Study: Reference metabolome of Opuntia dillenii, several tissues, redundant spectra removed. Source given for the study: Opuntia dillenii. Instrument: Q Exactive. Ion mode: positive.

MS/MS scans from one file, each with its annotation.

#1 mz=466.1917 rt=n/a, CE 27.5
abundant (above 50% of base peak) | 124.076 [C7H10NO+]
less abundant (15-50%) | 96.081 [C6H10N+]
low abundance (below 15%) | 304.137, 286.127, 79.055, 81.058, 268.116
ID: Composition C19H32NO12+; not identified further.

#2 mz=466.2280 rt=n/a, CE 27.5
abundant (above 50% of base peak) | 183.138 [C11H19O2+]
less abundant (15-50%) | 165.127 [C11H17O+], 85.029 [C4H5O2+], 109.101 [C8H13+], 95.086 [C7H11+], 81.071 [C6H9+], 147.117 [C11H15+], 127.039 [C6H7O3+], 107.086 [C8H11+], 125.096 [C8H13O+], 87.008 [C3H3O3+], 69.034 [C4H5O+], 137.132 [C10H17+], 105.019 [C3H5O4+], 109.029 [C6H5O2+], 105.070 [C8H9+], 97.029 [C5H5O2+], 67.055 [C5H7+]
ID: Likely formula C20H32O11 ([M+NH4]+, ion C20H36NO11+).

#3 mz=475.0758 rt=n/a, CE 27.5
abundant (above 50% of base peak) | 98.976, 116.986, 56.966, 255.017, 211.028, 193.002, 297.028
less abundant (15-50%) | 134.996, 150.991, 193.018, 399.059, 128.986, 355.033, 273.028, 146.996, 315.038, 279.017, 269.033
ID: Not annotated.
